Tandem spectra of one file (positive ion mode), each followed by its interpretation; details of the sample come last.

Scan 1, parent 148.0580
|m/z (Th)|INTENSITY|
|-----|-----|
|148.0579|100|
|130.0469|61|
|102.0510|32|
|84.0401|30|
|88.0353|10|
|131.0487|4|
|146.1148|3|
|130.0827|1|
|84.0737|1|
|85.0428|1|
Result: The ion is C3H11NNaO4+. This ion alone may not settle the call. Retention time: 0.2 min.
Peaks:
  84.0401 C2H7NNaO+ loss of CH2O2 + H2O
  130.0469 C3H9NNaO3+ loss of H2O
  148.0579 C3H11NNaO4+ precursor

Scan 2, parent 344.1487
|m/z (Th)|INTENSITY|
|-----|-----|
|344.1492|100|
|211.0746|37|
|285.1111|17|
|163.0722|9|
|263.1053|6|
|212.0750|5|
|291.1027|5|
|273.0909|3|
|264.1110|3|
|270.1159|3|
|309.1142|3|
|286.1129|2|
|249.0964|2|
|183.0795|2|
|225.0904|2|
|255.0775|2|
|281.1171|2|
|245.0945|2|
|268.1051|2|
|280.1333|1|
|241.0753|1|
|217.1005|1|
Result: The ion is C19H22NO5+. Retention time: 2.1 min.
Peaks:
  183.0795 C13H11O+
  211.0746 C14H11O2+
  225.0904 C15H13O2+
  245.0945 C18H13O+ loss of CH9NO4
  255.0775 C19H11O+ loss of H11NO4
  263.1053 C18H15O2+ loss of CH7NO3
  273.0909 C19H13O2+ loss of H9NO3
  281.1171 C18H17O3+ loss of CH5NO2
  285.1111 C17H17O4+ loss of C2H5NO
  291.1027 C19H15O3+ loss of 2 H2O + NH3
  344.1492 C19H22NO5+ precursor

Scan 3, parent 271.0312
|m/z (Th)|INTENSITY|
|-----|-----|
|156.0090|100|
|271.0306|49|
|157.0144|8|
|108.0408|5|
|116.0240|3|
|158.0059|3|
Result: [M+H]+ of sulfamethizole (C9H10N4O2S2); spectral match. Cc1nnc(NS(=O)(=O)c2ccc(N)cc2)s1. Retention time: 2.4 min.

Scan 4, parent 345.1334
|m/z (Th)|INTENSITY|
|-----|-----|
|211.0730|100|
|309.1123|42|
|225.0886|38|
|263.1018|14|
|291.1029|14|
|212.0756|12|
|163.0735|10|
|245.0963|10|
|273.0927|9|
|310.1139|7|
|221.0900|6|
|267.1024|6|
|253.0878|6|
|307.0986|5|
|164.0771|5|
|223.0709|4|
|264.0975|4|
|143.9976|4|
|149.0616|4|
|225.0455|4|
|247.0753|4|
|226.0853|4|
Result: C19H21O6+; most likely C19H20O6 as [M+H]+. No structure assigned. Retention time: 2.6 min.
Peaks:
  163.0735 C10H11O2+
  211.0730 C14H11O2+
  225.0886 C15H13O2+
  245.0963 C18H13O+
  267.1024 C17H15O3+ loss of C2H6O3
  291.1029 C19H15O3+ loss of 3 H2O
  309.1123 C19H17O4+ loss of 2 H2O
Possible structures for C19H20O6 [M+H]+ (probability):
  carpinontriol B, O=C1CCc2ccc(O)c(c2)-c2cc(ccc2O)CC(O)C(O)C1O, p=13%
  Carpinontriol A, O=C1CC(O)C(O)Cc2ccc(O)c(c2)-c2cc(ccc2O)CC1O, p=11%
  O=C1CC(O)Cc2ccc(O)c(c2)-c2cc(ccc2O)CC(O)C1O, p=4%
  something else, p=72%

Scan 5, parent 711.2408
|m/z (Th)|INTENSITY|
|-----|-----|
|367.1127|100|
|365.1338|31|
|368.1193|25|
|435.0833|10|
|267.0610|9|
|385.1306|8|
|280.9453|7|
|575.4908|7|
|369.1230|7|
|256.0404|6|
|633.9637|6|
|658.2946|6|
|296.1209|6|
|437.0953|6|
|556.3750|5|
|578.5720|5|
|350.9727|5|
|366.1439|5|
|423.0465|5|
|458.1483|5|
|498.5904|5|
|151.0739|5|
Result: C38H40NaO12+; most likely C19H20O6 as [2M+Na]+. No structure assigned. This ion alone may not settle the call. Retention time: 2.6 min.
Peaks:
  267.0610 C14H12NaO4+

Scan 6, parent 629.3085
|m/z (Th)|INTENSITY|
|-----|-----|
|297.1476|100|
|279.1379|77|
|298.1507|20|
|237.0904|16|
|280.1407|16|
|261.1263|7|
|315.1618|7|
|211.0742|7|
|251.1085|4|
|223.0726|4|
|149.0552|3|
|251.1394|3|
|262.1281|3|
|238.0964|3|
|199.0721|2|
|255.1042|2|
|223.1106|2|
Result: The ion is C38H45O8+. Retention time: 2.8 min.
Peaks:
  211.0742 C14H11O2+
  223.0726 C15H11O2+
  237.0904 C16H13O2+
  261.1263 C19H17O+
  279.1379 C19H19O2+
  297.1476 C19H21O3+

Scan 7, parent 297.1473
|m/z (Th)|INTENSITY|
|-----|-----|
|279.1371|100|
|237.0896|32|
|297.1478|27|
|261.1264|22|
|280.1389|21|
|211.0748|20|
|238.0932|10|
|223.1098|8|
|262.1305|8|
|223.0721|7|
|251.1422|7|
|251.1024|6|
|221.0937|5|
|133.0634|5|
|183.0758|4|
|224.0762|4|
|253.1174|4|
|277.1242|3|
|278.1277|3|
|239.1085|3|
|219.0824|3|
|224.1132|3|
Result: C19H21O3+; most likely C19H20O3 as [M+H]+. No structure assigned. Retention time: 2.9 min.
Peaks:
  133.0634 C9H9O+
  211.0748 C14H11O2+ loss of C5H10O
  221.0937 C16H13O+ loss of C3H8O2
  223.0721 C15H11O2+ loss of C4H10O
  223.1098 C16H15O+ loss of C3H6O2
  237.0896 C16H13O2+ loss of C3H8O
  251.1422 C18H19O+ loss of CH2O2
  261.1264 C19H17O+ loss of 2 H2O
  279.1371 C19H19O2+ loss of H2O
  297.1478 C19H21O3+ precursor

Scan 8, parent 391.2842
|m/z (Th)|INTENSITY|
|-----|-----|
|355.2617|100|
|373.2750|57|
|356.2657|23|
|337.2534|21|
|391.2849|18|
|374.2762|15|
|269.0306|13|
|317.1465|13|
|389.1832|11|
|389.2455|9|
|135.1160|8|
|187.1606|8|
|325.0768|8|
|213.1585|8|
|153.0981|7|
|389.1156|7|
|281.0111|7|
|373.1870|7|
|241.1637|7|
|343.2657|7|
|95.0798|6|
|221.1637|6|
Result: The ion is C24H39O4+. Retention time: 3.2 min.
Peaks:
  135.1160 C10H15+
  337.2534 C24H33O+ loss of 3 H2O
  355.2617 C24H35O2+ loss of 2 H2O
  373.2750 C24H37O3+ loss of H2O
  391.2849 C24H39O4+ precursor

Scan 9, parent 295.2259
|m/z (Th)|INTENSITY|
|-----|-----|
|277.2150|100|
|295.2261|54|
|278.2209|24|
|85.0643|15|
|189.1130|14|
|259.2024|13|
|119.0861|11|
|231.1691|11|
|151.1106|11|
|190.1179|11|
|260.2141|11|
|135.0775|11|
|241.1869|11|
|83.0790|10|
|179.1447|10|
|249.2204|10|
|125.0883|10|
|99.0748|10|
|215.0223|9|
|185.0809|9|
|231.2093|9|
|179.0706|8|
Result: The ion is C18H31O3+. Retention time: 3.4 min.
Peaks:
  85.0643 C5H9O+
  119.0861 C9H11+
  151.1106 C10H15O+
  231.2093 C17H27+ loss of CH2O2 + H2O
  249.2204 C17H29O+ loss of CH2O2
  259.2024 C18H27O+ loss of 2 H2O
  277.2150 C18H29O2+ loss of H2O
  295.2261 C18H31O3+ precursor

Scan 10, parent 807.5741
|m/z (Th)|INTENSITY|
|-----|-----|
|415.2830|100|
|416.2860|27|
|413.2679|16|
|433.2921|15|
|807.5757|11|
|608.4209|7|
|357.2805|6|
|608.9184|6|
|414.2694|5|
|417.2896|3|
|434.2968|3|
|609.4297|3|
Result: The ion is C48H80NaO8+. Retention time: 4.1 min.
Peaks:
  357.2805 C24H37O2+
  807.5757 C48H80NaO8+ precursor

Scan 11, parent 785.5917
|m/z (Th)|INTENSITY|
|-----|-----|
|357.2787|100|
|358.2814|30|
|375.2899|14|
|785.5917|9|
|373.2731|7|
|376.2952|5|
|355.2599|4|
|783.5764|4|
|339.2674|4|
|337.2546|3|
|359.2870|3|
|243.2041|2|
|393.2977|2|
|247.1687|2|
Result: The ion is C48H81O8+. Retention time: 4.1 min.
Peaks:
  355.2599 C24H35O2+
  357.2787 C24H37O2+
  373.2731 C24H37O3+
  375.2899 C24H39O3+
  785.5917 C48H81O8+ precursor
Possible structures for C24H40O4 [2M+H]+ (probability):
  Deoxycholic acid, CC(CCC(=O)O)C1CCC2C3CCC4CC(O)CCC4(C)C3CC(O)C12C, p=30%
  something else, p=70%

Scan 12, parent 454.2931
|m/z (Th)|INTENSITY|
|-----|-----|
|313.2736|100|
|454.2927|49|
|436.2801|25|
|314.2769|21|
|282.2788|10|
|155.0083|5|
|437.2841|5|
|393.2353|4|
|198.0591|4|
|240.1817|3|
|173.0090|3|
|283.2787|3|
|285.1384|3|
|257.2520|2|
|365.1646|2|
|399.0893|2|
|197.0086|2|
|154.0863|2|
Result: Lipid: LPE 16:0 (C21H44NO7P, [M+H]+). Branching and the place of the chain on the backbone are not determined. Retention time: 4.4 min.
Peaks:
  155.0083 C3H8O5P+
  282.2788 C18H36NO+
  313.2736 C19H37O3+
  393.2353 C19H38O6P+ loss of C2H7NO
  436.2801 C21H43NO6P+ loss of H2O
  454.2927 C21H45NO7P+ precursor

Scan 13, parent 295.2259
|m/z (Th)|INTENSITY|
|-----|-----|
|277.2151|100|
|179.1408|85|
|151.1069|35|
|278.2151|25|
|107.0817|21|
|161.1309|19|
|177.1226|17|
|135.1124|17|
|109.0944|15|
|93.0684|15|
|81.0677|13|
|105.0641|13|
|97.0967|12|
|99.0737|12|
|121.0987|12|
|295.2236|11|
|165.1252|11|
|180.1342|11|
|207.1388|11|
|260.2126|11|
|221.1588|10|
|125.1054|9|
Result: The ion is C18H31O3+. Retention time: 4.5 min.
Peaks:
  93.0684 C7H9+
  161.1309 C12H17+
  165.1252 C11H17O+
  179.1408 C12H19O+
  207.1388 C13H19O2+ loss of C5H12O
  277.2151 C18H29O2+ loss of H2O
  295.2236 C18H31O3+ precursor

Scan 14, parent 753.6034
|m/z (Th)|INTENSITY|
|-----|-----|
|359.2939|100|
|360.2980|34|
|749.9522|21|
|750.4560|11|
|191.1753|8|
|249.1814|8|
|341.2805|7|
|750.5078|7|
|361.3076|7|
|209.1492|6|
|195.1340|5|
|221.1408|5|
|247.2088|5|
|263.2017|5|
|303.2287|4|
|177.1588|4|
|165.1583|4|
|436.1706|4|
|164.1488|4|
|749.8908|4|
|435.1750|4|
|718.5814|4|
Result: The ion is C48H81O6+. Retention time: 4.7 min.
Peaks:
  249.1814 C16H25O2+
  263.2017 C17H27O2+
  303.2287 C20H31O2+
  341.2805 C24H37O+
  359.2939 C24H39O2+
  361.3076 C24H41O2+

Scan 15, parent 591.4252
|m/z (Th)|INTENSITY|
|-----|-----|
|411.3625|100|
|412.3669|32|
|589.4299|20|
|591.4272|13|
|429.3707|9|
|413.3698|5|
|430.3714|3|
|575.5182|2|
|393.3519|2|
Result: C35H59O7+; most likely C35H58O7 as [M+H]+. No structure assigned. Retention time: 5.3 min.
Peaks:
  411.3625 C29H47O+
  429.3707 C29H49O2+
  591.4272 C35H59O7+ precursor
Possible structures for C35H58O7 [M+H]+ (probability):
  CCC(CCC(C)C1CCC2C3C(=O)C=C4CC(OC5OC(CO)C(O)C(O)C5O)CCC4(C)C3CCC12C)C(C)C, p=47%
  something else, p=53%

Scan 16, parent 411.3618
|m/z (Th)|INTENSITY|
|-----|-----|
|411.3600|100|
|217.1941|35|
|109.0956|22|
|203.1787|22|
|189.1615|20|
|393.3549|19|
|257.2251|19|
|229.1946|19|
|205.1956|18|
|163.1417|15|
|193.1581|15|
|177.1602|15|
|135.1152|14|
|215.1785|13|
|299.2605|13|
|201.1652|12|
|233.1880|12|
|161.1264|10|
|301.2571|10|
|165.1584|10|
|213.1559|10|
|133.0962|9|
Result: The ion is C29H47O+. Retention time: 5.3 min.
Peaks:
  135.1152 C10H15+
  189.1615 C14H21+
  193.1581 C13H21O+
  203.1787 C15H23+
  205.1956 C15H25+
  215.1785 C16H23+
  217.1941 C16H25+
  229.1946 C17H25+
  233.1880 C16H25O+
  257.2251 C19H29+
  411.3600 C29H47O+ precursor
Possible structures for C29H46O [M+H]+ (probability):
  Stigmasta-7,22E,25-trien-3beta-ol, C=C(C)C(C=CC(C)C1CCC2C3=CCC4CC(O)CCC4(C)C3CCC21C)CC, p=8%
  22-Dehydroclerosterol, C=C(C)C(C=CC(C)C1CCC2C3CC=C4CC(O)CCC4(C)C3CCC12C)CC, p=6%
  something else, p=86%

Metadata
Organism or sample type: Homo sapiens
MS platform: maXis
Material: feces
Clinical group: healthy
Title: DrugMetabolism
Tags: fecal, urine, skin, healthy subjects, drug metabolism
